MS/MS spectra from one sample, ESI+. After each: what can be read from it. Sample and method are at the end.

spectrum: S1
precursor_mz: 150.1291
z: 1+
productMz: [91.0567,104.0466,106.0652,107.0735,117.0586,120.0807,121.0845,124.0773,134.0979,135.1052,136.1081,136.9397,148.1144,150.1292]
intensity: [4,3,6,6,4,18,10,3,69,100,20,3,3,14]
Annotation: Composition C10H16N+; not identified further. Class: Pyridines and derivatives. Retention time: 6.2 min.

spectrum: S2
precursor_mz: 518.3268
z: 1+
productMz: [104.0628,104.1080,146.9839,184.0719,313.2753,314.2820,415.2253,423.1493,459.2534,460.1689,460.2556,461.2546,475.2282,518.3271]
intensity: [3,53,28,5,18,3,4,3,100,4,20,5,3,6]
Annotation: [M+Na]+ of LPC 16:0, C24H50NO7P. Retention time: 6.3 min.

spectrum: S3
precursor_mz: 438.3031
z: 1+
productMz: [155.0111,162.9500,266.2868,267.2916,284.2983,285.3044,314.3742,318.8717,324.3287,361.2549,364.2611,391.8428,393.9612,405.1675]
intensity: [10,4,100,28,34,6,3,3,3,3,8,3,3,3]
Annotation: Ion C21H45NO6P+, likely [M+H]+ of C21H44NO6P; structure open. Class: Glycerophospholipids. Retention time: 6.4 min.

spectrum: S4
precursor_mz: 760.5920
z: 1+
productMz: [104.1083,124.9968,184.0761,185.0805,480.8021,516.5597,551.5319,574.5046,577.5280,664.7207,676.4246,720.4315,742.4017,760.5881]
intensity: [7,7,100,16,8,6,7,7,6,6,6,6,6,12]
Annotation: [M+H]+ of PC 34:1, C42H82NO8P. Retention time: 6.4 min.

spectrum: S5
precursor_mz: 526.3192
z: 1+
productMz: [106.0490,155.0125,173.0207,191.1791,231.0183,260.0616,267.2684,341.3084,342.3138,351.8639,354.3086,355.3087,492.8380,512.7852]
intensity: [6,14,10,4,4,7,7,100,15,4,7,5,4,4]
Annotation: Composition C24H49NO9P+; not identified further. Class: Glycerophospholipids. Retention time: 6.7 min.

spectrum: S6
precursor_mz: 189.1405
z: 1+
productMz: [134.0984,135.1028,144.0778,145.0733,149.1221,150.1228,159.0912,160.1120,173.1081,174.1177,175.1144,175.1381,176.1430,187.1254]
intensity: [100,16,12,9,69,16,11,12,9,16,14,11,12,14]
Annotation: Composition C12H17N2+; not identified further. Retention time: 10.1 min.

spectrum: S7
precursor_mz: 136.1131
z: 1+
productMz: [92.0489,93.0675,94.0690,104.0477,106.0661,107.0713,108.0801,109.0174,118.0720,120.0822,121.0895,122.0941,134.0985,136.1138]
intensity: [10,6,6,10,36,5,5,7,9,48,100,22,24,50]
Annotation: Composition C9H14N+; not identified further. Class: Pyridines and derivatives. Retention time: 10.2 min.

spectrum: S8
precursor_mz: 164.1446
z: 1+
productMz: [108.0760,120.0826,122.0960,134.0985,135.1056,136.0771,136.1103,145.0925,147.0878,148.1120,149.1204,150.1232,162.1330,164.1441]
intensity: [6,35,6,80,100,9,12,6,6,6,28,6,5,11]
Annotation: Ion C11H18N+, likely [M+H]+ of C11H17N; structure open. Class: Pyridines and derivatives. Retention time: 12.2 min.

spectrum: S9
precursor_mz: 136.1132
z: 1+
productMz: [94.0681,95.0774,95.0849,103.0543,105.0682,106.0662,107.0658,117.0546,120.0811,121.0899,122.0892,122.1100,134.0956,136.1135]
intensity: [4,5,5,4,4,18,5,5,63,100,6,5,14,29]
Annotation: Composition C9H14N+; not identified further. Class: Pyridines and derivatives. Retention time: 12.4 min.

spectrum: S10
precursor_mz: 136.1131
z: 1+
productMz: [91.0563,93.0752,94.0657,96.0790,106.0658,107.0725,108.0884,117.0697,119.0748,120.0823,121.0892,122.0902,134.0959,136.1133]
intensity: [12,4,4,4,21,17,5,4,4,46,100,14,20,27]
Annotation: Composition C9H14N+; not identified further. Class: Pyridines and derivatives. Retention time: 12.9 min.

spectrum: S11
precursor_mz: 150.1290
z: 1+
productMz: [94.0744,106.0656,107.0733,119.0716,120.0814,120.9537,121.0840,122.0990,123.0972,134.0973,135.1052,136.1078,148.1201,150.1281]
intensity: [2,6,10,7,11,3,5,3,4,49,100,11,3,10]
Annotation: Composition C10H16N+; not identified further. Class: Pyridines and derivatives. Retention time: 13.9 min.

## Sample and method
Species: Homo sapiens
Mass spectrometer: maXis
Sample metadata: material: sputum; clinical group: cystic fibrosis; extract: ethyl acetate then methanol; method: Bruker maXis qTOF, positive mode, LC-MS/MS
Project: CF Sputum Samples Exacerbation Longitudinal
